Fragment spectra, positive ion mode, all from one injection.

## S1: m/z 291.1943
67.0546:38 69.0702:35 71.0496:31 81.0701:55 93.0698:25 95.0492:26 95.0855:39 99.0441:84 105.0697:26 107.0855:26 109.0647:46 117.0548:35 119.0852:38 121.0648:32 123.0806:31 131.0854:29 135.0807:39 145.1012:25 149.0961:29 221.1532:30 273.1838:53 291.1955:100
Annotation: Formula only (level 4): ion C18H27O3+; adduct uncertain. Observed at 173 s.
Fragment ions: m/z 67.0546 C5H7+; m/z 69.0702 C5H9+; m/z 71.0496 C4H7O+; m/z 81.0701 C6H9+; m/z 93.0698 C7H9+; m/z 95.0492 C6H7O+; m/z 95.0855 C7H11+; m/z 99.0441 C5H7O2+; m/z 105.0697 C8H9+; m/z 107.0855 C8H11+; m/z 109.0647 C7H9O+; m/z 117.0548 C5H9O3+; m/z 119.0852 C9H11+; m/z 121.0648 C8H9O+; m/z 123.0806 C8H11O+; m/z 131.0854 C10H11+; m/z 135.0807 C9H11O+; m/z 145.1012 C11H13+; m/z 149.0961 C10H13O+; m/z 221.1532 C14H21O2+ (loss of C4H6O); m/z 273.1838 C18H25O2+ (loss of H2O); m/z 291.1955 C18H27O3+ (precursor)

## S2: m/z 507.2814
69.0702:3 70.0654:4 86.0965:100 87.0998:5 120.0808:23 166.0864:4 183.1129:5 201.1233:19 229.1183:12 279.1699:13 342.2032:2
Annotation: Likely formula C25H38N4O7 ([M+H]+, ion C25H39N4O7+). Likely class: Polypeptides. Estimated probability 0.97. Observed at 176 s.
Fragment ions: m/z 86.0965 C5H12N+; m/z 120.0808 C8H10N+; m/z 183.1129 C9H15N2O2+; m/z 201.1233 C9H17N2O3+; m/z 229.1183 C10H17N2O4+; m/z 279.1699 C15H23N2O3+

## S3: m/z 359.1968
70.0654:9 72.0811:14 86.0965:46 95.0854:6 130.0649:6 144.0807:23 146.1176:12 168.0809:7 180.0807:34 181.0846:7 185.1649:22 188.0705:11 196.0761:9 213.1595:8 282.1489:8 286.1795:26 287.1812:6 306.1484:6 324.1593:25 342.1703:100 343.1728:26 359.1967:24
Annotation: Likely formula C20H26N2O4 ([M+H]+, ion C20H27N2O4+). Estimated probability 0.79. Observed at 178 s.
Ranked candidates for C20H26N2O4 [M+H]+: 0.17 O=C(O)CCCCCCCC1NC(C(=O)O)Cc2c1[nH]c1ccccc21 (in silico); 0.83 none of these
Fragment ions: m/z 70.0654 C4H8N+; m/z 72.0811 C4H10N+; m/z 86.0965 C5H12N+; m/z 95.0854 C7H11+; m/z 130.0649 C9H8N+; m/z 144.0807 C10H10N+; m/z 146.1176 C7H16NO2+; m/z 168.0809 C12H10N+; m/z 180.0807 C13H10N+; m/z 185.1649 C10H21N2O+; m/z 188.0705 C11H10NO2+; m/z 196.0761 C13H10NO+; m/z 213.1595 C11H21N2O2+; m/z 282.1489 C18H20NO2+ (loss of C2H7NO2); m/z 286.1795 C18H24NO2+ (loss of C2H3NO2); m/z 306.1484 C20H20NO2+ (loss of 2 H2O + NH3); m/z 324.1593 C20H22NO3+ (loss of H2O + NH3); m/z 342.1703 C20H24NO4+ (loss of NH3); m/z 359.1967 C20H27N2O4+ (precursor)

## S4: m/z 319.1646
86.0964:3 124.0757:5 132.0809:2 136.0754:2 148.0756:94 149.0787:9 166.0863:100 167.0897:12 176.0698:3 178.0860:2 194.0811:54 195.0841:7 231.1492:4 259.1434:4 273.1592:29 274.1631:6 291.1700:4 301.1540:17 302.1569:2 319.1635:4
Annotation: Likely formula C17H22N2O4 ([M+H]+, ion C17H23N2O4+). Estimated probability 0.96. Observed at 178 s.
Fragment ions: m/z 124.0757 C7H10NO+; m/z 148.0756 C9H10NO+; m/z 166.0863 C9H12NO2+; m/z 194.0811 C10H12NO3+; m/z 231.1492 C14H19N2O+ (loss of C3H4O3); m/z 273.1592 C16H21N2O2+ (loss of CH2O2); m/z 291.1700 C16H23N2O3+ (loss of CO); m/z 301.1540 C17H21N2O3+ (loss of H2O); m/z 319.1635 C17H23N2O4+ (precursor)

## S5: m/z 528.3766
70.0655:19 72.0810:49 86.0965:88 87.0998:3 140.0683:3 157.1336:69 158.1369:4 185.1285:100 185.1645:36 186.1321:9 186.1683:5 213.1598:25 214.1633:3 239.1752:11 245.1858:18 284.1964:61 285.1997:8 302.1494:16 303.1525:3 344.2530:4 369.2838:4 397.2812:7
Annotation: Likely formula C26H49N5O6 ([M+H]+, ion C26H50N5O6+). Likely class: Carboxylic acids and derivatives. Estimated probability 0.99. Observed at 179 s.
Fragment ions: m/z 70.0655 C4H8N+; m/z 72.0810 C4H10N+; m/z 86.0965 C5H12N+; m/z 157.1336 C8H17N2O+; m/z 185.1285 C9H17N2O2+; m/z 185.1645 C10H21N2O+; m/z 213.1598 C11H21N2O2+; m/z 239.1752 C13H23N2O2+; m/z 245.1858 C12H25N2O3+; m/z 284.1964 C14H26N3O3+; m/z 397.2812 C20H37N4O4+

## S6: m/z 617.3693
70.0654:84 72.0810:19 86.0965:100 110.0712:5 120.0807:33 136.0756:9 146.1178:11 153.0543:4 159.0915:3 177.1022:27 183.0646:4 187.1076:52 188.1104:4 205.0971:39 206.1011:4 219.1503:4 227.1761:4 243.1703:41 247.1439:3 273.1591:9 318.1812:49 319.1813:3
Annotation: Likely formula C31H48N6O7 ([M+H]+, ion C31H49N6O7+). Estimated probability 0.94. Observed at 181 s.
Fragment ions: m/z 70.0654 C4H8N+; m/z 72.0810 C4H10N+; m/z 86.0965 C5H12N+; m/z 110.0712 C5H8N3+; m/z 120.0807 C8H10N+; m/z 136.0756 C8H10NO+; m/z 146.1178 C7H16NO2+; m/z 177.1022 C10H13N2O+; m/z 187.1076 C8H15N2O3+; m/z 205.0971 C11H13N2O2+; m/z 219.1503 C13H19N2O+; m/z 227.1761 C12H23N2O2+; m/z 243.1703 C12H23N2O3+; m/z 273.1591 C16H21N2O2+; m/z 318.1812 C17H24N3O3+

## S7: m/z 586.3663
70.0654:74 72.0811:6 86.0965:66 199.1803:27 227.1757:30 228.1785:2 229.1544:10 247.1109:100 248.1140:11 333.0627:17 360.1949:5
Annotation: Likely formula C28H51N5O6S ([M+H]+, ion C28H52N5O6S+). Estimated probability 0.99. Observed at 182 s.
Fragment ions: m/z 70.0654 C4H8N+; m/z 72.0811 C4H10N+; m/z 86.0965 C5H12N+; m/z 199.1803 C11H23N2O+; m/z 227.1757 C12H23N2O2+; m/z 229.1544 C11H21N2O3+; m/z 360.1949 C16H30N3O4S+

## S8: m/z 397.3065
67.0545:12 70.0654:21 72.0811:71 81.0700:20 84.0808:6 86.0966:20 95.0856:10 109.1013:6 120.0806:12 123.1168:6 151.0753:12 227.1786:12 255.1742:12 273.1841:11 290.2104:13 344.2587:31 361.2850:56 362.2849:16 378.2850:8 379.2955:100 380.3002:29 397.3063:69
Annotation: Likely formula C22H40N2O4 ([M+H]+, ion C22H41N2O4+). Estimated probability 0.96. Observed at 183 s.
Fragment ions: m/z 67.0545 C5H7+; m/z 70.0654 C4H8N+; m/z 72.0811 C4H10N+; m/z 81.0700 C6H9+; m/z 84.0808 C5H10N+; m/z 86.0966 C5H12N+; m/z 95.0856 C7H11+; m/z 109.1013 C8H13+; m/z 120.0806 C8H10N+; m/z 123.1168 C9H15+; m/z 151.0753 C9H11O2+; m/z 344.2587 C22H34NO2+ (loss of 2 H2O + NH3); m/z 361.2850 C22H37N2O2+ (loss of 2 H2O); m/z 379.2955 C22H39N2O3+ (loss of H2O); m/z 397.3063 C22H41N2O4+ (precursor)

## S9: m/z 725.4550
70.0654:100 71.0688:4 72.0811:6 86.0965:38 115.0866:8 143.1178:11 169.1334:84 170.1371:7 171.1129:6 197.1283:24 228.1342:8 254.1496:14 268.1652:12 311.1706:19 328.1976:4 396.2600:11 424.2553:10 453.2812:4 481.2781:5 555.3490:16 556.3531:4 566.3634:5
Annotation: Likely formula C34H60N8O9 ([M+H]+, ion C34H61N8O9+). Estimated probability 0.97. Observed at 183 s.
Fragment ions: m/z 70.0654 C4H8N+; m/z 72.0811 C4H10N+; m/z 86.0965 C5H12N+; m/z 115.0866 C5H11N2O+; m/z 143.1178 C7H15N2O+; m/z 169.1334 C9H17N2O+; m/z 171.1129 C8H15N2O2+; m/z 197.1283 C10H17N2O2+; m/z 228.1342 C10H18N3O3+; m/z 254.1496 C12H20N3O3+; m/z 268.1652 C13H22N3O3+

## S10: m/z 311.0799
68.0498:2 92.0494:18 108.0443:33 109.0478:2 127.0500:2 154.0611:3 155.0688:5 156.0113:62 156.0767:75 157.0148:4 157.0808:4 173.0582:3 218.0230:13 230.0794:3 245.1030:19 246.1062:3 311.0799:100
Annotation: Putatively Sulfadimethoxine (C12H14N4O4S, [M+H]+): COc1cc(NS(=O)(=O)c2ccc(N)cc2)nc(OC)n1 Could also be Sulfadoxine (COc1ncnc(NS(=O)(=O)c2ccc(N)cc2)c1OC). Observed at 184 s.
Fragment ions: m/z 92.0494 C6H6N+; m/z 108.0443 C6H6NO+; m/z 127.0500 C5H7N2O2+; m/z 154.0611 C6H8N3O2+; m/z 156.0113 C6H6NO2S+; m/z 156.0767 C6H10N3O2+; m/z 218.0230 C6H8N3O4S+ (loss of C6H7N); m/z 245.1030 C12H13N4O2+ (loss of H2O2S); m/z 311.0799 C12H15N4O4S+ (precursor)

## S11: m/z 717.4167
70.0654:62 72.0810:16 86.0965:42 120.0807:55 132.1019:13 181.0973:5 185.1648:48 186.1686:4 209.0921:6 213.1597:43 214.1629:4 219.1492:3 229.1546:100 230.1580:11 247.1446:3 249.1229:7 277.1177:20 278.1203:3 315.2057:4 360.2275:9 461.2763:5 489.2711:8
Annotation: Likely formula C36H56N6O9 ([M+H]+, ion C36H57N6O9+). Estimated probability 0.99. Observed at 187 s.
Fragment ions: m/z 70.0654 C4H8N+; m/z 72.0810 C4H10N+; m/z 86.0965 C5H12N+; m/z 120.0807 C8H10N+; m/z 132.1019 C6H14NO2+; m/z 181.0973 C9H13N2O2+; m/z 185.1648 C10H21N2O+; m/z 209.0921 C10H13N2O3+; m/z 213.1597 C11H21N2O2+; m/z 229.1546 C11H21N2O3+; m/z 249.1229 C13H17N2O3+; m/z 277.1177 C14H17N2O4+; m/z 360.2275 C20H30N3O3+; m/z 489.2711 C25H37N4O6+

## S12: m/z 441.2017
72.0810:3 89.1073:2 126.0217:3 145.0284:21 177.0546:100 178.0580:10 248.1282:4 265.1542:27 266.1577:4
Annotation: Neutral formula C24H28N2O6 ([M+H]+); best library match Diferuloyl putrescine, SMILES COc1cc(C=CC(=O)NCCCCNC(=O)C=Cc2ccc(O)c(OC)c2)ccc1O. Observed at 187 s.
Fragment ions: m/z 145.0284 C9H5O2+; m/z 177.0546 C10H9O3+ feruloyl acylium; m/z 248.1282 C14H18NO3+; m/z 265.1542 C14H21N2O3+

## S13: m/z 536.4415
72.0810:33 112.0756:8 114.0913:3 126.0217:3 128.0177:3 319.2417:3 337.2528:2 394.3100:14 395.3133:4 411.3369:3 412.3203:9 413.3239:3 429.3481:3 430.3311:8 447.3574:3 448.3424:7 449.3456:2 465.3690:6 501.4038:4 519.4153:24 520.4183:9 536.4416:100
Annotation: Composition C31H58N3O4+; not identified further. Estimated probability 1.00. Observed at 187 s.
Fragment ions: m/z 72.0810 C4H10N+; m/z 112.0756 C6H10NO+; m/z 114.0913 C6H12NO+; m/z 447.3574 C27H47N2O3+ (loss of C4H11NO); m/z 448.3424 C27H46NO4+ (loss of C4H12N2); m/z 465.3690 C27H49N2O4+ (loss of C4H9N); m/z 501.4038 C31H53N2O3+ (loss of H2O + NH3); m/z 519.4153 C31H55N2O4+ (loss of NH3); m/z 536.4416 C31H58N3O4+ (precursor)

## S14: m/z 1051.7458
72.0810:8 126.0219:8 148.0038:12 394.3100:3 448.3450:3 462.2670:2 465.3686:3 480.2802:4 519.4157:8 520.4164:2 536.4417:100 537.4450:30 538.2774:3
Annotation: Not annotated. Observed at 188 s.

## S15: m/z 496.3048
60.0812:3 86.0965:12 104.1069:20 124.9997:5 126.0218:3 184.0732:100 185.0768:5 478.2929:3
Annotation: [M+H]+ of PC 15:0, C23H46NO8P. Estimated probability 0.95. Observed at 191 s.
Fragment ions: m/z 86.0965 C5H12N+; m/z 104.1069 C5H14NO+; m/z 124.9997 C2H6O4P+; m/z 184.0732 C5H15NO4P+

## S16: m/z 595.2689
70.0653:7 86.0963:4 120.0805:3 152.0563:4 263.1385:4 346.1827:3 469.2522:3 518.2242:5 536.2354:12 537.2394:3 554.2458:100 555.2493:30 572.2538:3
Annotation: Unknown. Observed at 191 s.

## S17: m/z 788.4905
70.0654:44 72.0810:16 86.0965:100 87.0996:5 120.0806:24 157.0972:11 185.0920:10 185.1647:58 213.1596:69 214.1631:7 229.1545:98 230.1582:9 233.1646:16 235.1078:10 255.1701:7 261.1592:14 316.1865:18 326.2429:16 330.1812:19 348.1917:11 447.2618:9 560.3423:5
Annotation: Likely formula C40H65N7O9 ([M+H]+, ion C40H66N7O9+). Estimated probability 0.98. Observed at 201 s.
Fragment ions: m/z 70.0654 C4H8N+; m/z 72.0810 C4H10N+; m/z 86.0965 C5H12N+; m/z 120.0806 C8H10N+; m/z 157.0972 C7H13N2O2+; m/z 185.0920 C8H13N2O3+; m/z 185.1647 C10H21N2O+; m/z 213.1596 C11H21N2O2+; m/z 229.1545 C11H21N2O3+; m/z 233.1646 C14H21N2O+; m/z 235.1078 C12H15N2O3+; m/z 255.1701 C13H23N2O3+; m/z 261.1592 C15H21N2O2+; m/z 326.2429 C17H32N3O3+; m/z 330.1812 C18H24N3O3+

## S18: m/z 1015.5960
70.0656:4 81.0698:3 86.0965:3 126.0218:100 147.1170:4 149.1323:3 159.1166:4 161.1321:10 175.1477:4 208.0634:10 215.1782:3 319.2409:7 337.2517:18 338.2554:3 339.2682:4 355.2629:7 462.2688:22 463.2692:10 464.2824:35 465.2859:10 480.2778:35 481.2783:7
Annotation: No confident match or formula. Observed at 202 s.

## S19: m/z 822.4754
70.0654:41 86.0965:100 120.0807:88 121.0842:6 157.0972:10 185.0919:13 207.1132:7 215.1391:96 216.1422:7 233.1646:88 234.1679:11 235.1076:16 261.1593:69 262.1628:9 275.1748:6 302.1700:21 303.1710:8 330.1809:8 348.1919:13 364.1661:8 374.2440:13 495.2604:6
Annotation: Likely formula C43H63N7O9 ([M+H]+, ion C43H64N7O9+). Estimated probability 0.92. Observed at 204 s.
Fragment ions: m/z 70.0654 C4H8N+; m/z 86.0965 C5H12N+; m/z 120.0807 C8H10N+; m/z 157.0972 C7H13N2O2+; m/z 185.0919 C8H13N2O3+; m/z 207.1132 C11H15N2O2+; m/z 215.1391 C10H19N2O3+; m/z 233.1646 C14H21N2O+; m/z 235.1076 C12H15N2O3+; m/z 261.1593 C15H21N2O2+; m/z 275.1748 C16H23N2O2+; m/z 302.1700 C13H24N3O5+; m/z 330.1809 C18H24N3O3+; m/z 364.1661 C21H22N3O3+; m/z 374.2440 C21H32N3O3+

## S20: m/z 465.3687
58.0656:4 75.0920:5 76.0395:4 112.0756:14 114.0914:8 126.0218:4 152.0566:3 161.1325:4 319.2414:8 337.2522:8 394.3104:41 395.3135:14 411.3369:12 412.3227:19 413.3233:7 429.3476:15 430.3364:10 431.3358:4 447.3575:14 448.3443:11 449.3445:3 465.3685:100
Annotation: Formula C27H48N2O4, ion [M+H]+. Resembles 1,3-diaminopropane-CA (CC(CCC(=O)NCCCN)C1CCC2C3C(O)CC4CC(O)CCC4(C)C3CC(O)C12C) but not peak for peak; possibly an isomer. Observed at 206 s.
Fragment ions: m/z 58.0656 C3H8N+; m/z 75.0920 C3H11N2+; m/z 112.0756 C6H10NO+; m/z 114.0914 C6H12NO+; m/z 161.1325 C12H17+; m/z 319.2414 C24H31+; m/z 337.2522 C24H33O+; m/z 394.3104 C27H40NO+ (loss of H9NO3); m/z 411.3369 C27H43N2O+ (loss of 3 H2O); m/z 412.3227 C27H42NO2+ (loss of 2 H2O + NH3); m/z 448.3443 C27H46NO4+ (loss of NH3); m/z 465.3685 C27H49N2O4+ (precursor)

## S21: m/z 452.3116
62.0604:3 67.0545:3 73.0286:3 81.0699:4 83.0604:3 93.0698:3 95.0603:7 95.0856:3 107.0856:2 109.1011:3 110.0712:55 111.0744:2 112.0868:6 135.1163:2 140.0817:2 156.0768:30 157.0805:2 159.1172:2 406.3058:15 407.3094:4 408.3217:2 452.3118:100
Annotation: Likely formula C24H41N3O5 ([M+H]+, ion C24H42N3O5+). Likely class: Carboxylic acids and derivatives. Estimated probability 0.89. Observed at 207 s.
Ranked candidates for C24H41N3O5 [M+H]+: 0.09 O=C(O)CCCCCCCCCCCCCCCCC(=O)NC(Cc1cnc[nH]1)C(=O)O (in silico); 0.05 O=C(CCCCCCCC1OC1CCCCCCCCO)NC(Cc1cnc[nH]1)C(=O)O (in silico); 0.86 none of these
Fragment ions: m/z 62.0604 C2H8NO+; m/z 67.0545 C5H7+; m/z 73.0286 C3H5O2+; m/z 81.0699 C6H9+; m/z 83.0604 C4H7N2+; m/z 93.0698 C7H9+; m/z 95.0603 C5H7N2+; m/z 95.0856 C7H11+; m/z 109.1011 C8H13+; m/z 110.0712 C5H8N3+; m/z 112.0868 C5H10N3+; m/z 156.0768 C6H10N3O2+; m/z 406.3058 C23H40N3O3+ (loss of CH2O2); m/z 452.3118 C24H42N3O5+ (precursor)

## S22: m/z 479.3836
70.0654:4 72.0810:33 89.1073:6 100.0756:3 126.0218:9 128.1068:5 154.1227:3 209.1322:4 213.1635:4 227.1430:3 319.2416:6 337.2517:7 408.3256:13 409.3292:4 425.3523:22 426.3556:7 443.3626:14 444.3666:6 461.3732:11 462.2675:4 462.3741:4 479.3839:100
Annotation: Tentative: Putrescine-CA (C28H50N2O4, [M+H]+), CC(CCC(=O)NCCCCN)C1CCC2C3C(O)CC4CC(O)CCC4(C)C3CC(O)C12C, or a close isomer. Observed at 208 s.
Fragment ions: m/z 72.0810 C4H10N+; m/z 89.1073 C4H13N2+; m/z 100.0756 C5H10NO+; m/z 128.1068 C7H14NO+; m/z 154.1227 C9H16NO+; m/z 209.1322 C16H17+; m/z 213.1635 C16H21+; m/z 227.1430 C16H19O+; m/z 408.3256 C28H42NO+ (loss of H9NO3); m/z 425.3523 C28H45N2O+ (loss of 3 H2O); m/z 443.3626 C28H47N2O2+ (loss of 2 H2O); m/z 461.3732 C28H49N2O3+ (loss of H2O); m/z 479.3839 C28H51N2O4+ (precursor)

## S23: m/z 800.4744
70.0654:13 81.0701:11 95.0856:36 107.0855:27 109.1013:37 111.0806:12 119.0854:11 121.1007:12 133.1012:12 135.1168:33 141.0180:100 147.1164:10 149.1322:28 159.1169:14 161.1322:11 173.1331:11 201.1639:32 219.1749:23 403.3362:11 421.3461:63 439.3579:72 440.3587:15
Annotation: Likely formula C41H66O14 ([M+NH4]+, ion C41H70NO14+). Estimated probability 0.97. Observed at 209 s.
Fragment ions: m/z 81.0701 C6H9+; m/z 95.0856 C7H11+; m/z 107.0855 C8H11+; m/z 109.1013 C8H13+; m/z 111.0806 C7H11O+; m/z 119.0854 C9H11+; m/z 121.1007 C9H13+; m/z 133.1012 C10H13+; m/z 135.1168 C10H15+; m/z 141.0180 C6H5O4+; m/z 147.1164 C11H15+; m/z 149.1322 C11H17+; m/z 159.1169 C12H15+; m/z 161.1322 C12H17+; m/z 173.1331 C13H17+; m/z 201.1639 C15H21+; m/z 219.1749 C15H23O+; m/z 403.3362 C30H43+; m/z 421.3461 C30H45O+; m/z 439.3579 C30H47O2+

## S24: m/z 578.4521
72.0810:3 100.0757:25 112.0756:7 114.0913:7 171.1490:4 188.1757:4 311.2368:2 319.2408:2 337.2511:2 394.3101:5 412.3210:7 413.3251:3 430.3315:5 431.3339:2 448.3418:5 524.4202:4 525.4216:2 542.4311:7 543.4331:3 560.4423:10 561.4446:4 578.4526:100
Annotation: Likely formula C33H59N3O5 ([M+H]+, ion C33H60N3O5+). Estimated probability 0.98. Observed at 209 s.
Ranked candidates for C33H59N3O5 [M+H]+: 0.12 CC(=O)NCCCCNCCCNC(=O)CCC(C)C1CCC2C3C(O)C(O)C4CC(O)CCC4(C)C3CCC12C; 0.09 N-acetyl-spermidine-CA, CC(=O)NCCCCNCCCNC(=O)CCC(C)C1CCC2C3C(O)CC4CC(O)CCC4(C)C3CC(O)C12C; 0.03 CC(=O)NCCCNCCCCNC(=O)CCC(C)C1CCC2C3C(O)CC4CC(O)CCC4(C)C3CC(O)C12C (in silico); 0.76 none of these
Fragment ions: m/z 72.0810 C4H10N+; m/z 100.0757 C5H10NO+; m/z 112.0756 C6H10NO+; m/z 114.0913 C6H12NO+; m/z 171.1490 C9H19N2O+; m/z 188.1757 C9H22N3O+; m/z 311.2368 C22H31O+; m/z 430.3315 C27H44NO3+; m/z 448.3418 C27H46NO4+; m/z 524.4202 C33H54N3O2+ (loss of 3 H2O); m/z 542.4311 C33H56N3O3+ (loss of 2 H2O); m/z 560.4423 C33H58N3O4+ (loss of H2O); m/z 578.4526 C33H60N3O5+ (precursor)

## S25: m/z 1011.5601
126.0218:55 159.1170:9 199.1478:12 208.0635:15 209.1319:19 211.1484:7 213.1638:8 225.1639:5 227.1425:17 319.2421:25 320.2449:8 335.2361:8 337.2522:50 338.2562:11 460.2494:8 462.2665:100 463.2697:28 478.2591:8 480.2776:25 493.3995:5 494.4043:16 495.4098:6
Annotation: No annotation. Observed at 211 s.

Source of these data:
Organism: Mus musculus
Instrument: Q Exactive
Sample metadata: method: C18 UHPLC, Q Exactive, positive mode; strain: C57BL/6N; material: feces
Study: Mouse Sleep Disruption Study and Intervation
Tags: Sleep Disruption
Accession: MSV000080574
